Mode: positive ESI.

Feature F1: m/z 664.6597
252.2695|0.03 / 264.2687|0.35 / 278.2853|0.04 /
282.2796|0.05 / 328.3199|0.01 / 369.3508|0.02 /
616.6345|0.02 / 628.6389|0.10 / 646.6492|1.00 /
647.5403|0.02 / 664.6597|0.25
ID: Head-group and chain ions give ceramide: Cer 18:1;O2/25:0, C43H85NO3, [M+H]+. RT 9.2 min.
Peak formulas, by exact mass: m/z 264.2687 C18H34N+ | m/z 282.2796 C18H36NO+ | m/z 628.6389 C43H82NO+ (2 H2O lost) | m/z 646.6492 C43H84NO2+ (H2O lost) | m/z 664.6597 precursor

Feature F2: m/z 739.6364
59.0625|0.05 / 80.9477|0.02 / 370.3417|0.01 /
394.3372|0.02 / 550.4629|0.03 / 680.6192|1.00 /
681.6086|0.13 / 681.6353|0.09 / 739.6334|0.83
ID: No annotation. RT 9.3 min.

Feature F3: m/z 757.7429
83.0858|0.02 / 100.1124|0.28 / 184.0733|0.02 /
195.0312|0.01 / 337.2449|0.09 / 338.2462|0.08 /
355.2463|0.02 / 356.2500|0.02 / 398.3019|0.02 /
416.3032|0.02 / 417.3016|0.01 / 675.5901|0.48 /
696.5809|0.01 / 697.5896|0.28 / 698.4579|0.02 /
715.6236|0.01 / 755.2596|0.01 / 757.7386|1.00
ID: Unassigned. RT 9.3 min.

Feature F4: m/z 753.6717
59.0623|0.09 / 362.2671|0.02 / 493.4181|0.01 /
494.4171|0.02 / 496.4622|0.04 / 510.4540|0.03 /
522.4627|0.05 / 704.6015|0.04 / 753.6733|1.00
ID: Unknown. RT 9.6 min.

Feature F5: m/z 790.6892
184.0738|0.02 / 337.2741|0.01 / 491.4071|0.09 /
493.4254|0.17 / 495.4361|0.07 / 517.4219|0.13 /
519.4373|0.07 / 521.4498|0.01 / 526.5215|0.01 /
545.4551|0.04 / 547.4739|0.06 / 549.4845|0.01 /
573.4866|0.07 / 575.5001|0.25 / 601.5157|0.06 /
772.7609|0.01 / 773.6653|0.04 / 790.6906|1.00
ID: triacylglycerol; TG 46:3; C49H88O6; [M+NH4]+. RT 9.7 min.
Peak formulas, by exact mass: m/z 337.2741 C21H37O3+ | m/z 491.4071 C31H55O4+ | m/z 493.4254 C31H57O4+ | m/z 517.4219 C33H57O4+ | m/z 519.4373 C33H59O4+ | m/z 526.5215 C33H68NO3+ | m/z 545.4551 C35H61O4+ | m/z 547.4739 C35H63O4+ | m/z 549.4845 C35H65O4+ | m/z 573.4866 C37H65O4+ | m/z 575.5001 C37H67O4+ | m/z 601.5157 C39H69O4+ | m/z 773.6653 C49H89O6+ (NH3 lost) | m/z 790.6906 precursor

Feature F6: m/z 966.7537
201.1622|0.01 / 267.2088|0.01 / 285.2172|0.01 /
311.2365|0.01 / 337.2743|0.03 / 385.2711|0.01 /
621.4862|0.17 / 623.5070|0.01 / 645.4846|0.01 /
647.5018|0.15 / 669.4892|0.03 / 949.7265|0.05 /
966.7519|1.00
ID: triacylglycerol; TG 60:13; C63H96O6; [M+NH4]+. RT 9.7 min.
Peak formulas, by exact mass: m/z 311.2365 C22H31O+ | m/z 337.2743 C21H37O3+ | m/z 621.4862 C41H65O4+ | m/z 645.4846 C43H65O4+ | m/z 647.5018 C43H67O4+ | m/z 669.4892 C45H65O4+ | m/z 949.7265 C63H97O6+ (NH3 lost) | m/z 966.7519 precursor

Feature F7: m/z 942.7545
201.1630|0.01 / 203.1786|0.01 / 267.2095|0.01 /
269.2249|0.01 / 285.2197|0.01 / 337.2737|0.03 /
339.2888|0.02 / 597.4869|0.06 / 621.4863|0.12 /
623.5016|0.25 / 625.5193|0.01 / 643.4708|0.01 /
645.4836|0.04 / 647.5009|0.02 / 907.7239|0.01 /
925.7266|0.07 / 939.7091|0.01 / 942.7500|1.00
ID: [M+NH4]+ of TG 58:11, C61H96O6 (rule-based lipid annotation). Sum composition; the individual chains are not resolved. RT 9.8 min.
Peak formulas, by exact mass: m/z 201.1630 C15H21+ | m/z 267.2095 C20H27+ | m/z 285.2197 C20H29O+ | m/z 337.2737 C21H37O3+ | m/z 339.2888 C21H39O3+ | m/z 597.4869 C39H65O4+ | m/z 621.4863 C41H65O4+ | m/z 623.5016 C41H67O4+ | m/z 643.4708 C43H63O4+ | m/z 645.4836 C43H65O4+ | m/z 647.5009 C43H67O4+ | m/z 925.7266 C61H97O6+ (NH3 lost) | m/z 942.7500 precursor

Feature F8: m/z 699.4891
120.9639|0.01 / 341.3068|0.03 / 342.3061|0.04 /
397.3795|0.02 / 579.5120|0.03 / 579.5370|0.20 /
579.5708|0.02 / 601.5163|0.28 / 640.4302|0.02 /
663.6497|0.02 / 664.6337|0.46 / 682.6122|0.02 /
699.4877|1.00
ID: No annotation. RT 9.8 min.

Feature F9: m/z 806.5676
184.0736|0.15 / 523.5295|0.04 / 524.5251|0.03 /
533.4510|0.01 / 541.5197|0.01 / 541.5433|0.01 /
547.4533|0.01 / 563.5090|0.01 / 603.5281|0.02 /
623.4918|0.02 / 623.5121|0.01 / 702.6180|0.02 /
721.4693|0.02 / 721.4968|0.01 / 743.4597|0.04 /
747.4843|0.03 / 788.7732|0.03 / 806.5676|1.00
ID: [M+H]+ of PC 38:6, C46H80NO8P (rule-based lipid annotation). Sum composition; the individual chains are not resolved. RT 9.8 min.
Peak formulas, by exact mass: m/z 184.0736 C5H15NO4P+ | m/z 541.5197 C34H69O4+ | m/z 721.4968 C45H70O5P+ (CH11NO3 lost) | m/z 806.5676 precursor

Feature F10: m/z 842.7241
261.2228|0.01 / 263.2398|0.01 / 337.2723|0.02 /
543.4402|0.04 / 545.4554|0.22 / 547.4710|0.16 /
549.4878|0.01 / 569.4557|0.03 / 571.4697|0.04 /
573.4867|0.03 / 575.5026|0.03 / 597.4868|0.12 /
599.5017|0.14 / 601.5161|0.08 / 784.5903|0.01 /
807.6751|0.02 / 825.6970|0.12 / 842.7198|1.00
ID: [M+NH4]+ of TG 50:5, C53H92O6 (rule-based lipid annotation). Sum composition; the individual chains are not resolved. RT 9.8 min.
Peak formulas, by exact mass: m/z 261.2228 C18H29O+ | m/z 337.2723 C21H37O3+ | m/z 543.4402 C35H59O4+ | m/z 545.4554 C35H61O4+ | m/z 547.4710 C35H63O4+ | m/z 549.4878 C35H65O4+ | m/z 569.4557 C37H61O4+ | m/z 571.4697 C37H63O4+ | m/z 573.4867 C37H65O4+ | m/z 575.5026 C37H67O4+ | m/z 597.4868 C39H65O4+ | m/z 599.5017 C39H67O4+ | m/z 601.5161 C39H69O4+ | m/z 825.6970 C53H93O6+ (NH3 lost) | m/z 842.7198 precursor

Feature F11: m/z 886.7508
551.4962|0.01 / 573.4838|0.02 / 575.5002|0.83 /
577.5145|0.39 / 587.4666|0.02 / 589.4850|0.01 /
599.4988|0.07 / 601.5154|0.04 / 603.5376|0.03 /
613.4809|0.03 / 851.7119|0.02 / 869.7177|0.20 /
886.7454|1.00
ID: Tentative composition C55H100NO7+. RT 9.8 min.
Peak formulas, by exact mass: m/z 575.5002 C37H67O4+ | m/z 601.5154 C39H69O4+ | m/z 613.4809 C39H65O5+ | m/z 869.7177 C55H97O7+ (NH3 lost) | m/z 886.7454 precursor

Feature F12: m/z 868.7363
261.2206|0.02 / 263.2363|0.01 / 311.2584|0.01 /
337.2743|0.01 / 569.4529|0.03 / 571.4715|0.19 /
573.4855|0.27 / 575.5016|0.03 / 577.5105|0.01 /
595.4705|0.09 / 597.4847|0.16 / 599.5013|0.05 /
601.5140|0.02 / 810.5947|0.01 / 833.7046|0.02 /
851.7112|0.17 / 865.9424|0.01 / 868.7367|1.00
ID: Lipid: TG 52:6 (C55H94O6, [M+NH4]+). RT 9.9 min.
Peak formulas, by exact mass: m/z 261.2206 C18H29O+ | m/z 337.2743 C21H37O3+ | m/z 569.4529 C37H61O4+ | m/z 571.4715 C37H63O4+ | m/z 573.4855 C37H65O4+ | m/z 575.5016 C37H67O4+ | m/z 595.4705 C39H63O4+ | m/z 597.4847 C39H65O4+ | m/z 599.5013 C39H67O4+ | m/z 833.7046 C55H93O5+ (H2O + NH3 lost) | m/z 851.7112 C55H95O6+ (NH3 lost) | m/z 868.7367 precursor

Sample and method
Sample origin: Homo sapiens
Clinical group: bipolar disorder (type I)
Method: positive mode QTOF
Material: fasted plasma
Title: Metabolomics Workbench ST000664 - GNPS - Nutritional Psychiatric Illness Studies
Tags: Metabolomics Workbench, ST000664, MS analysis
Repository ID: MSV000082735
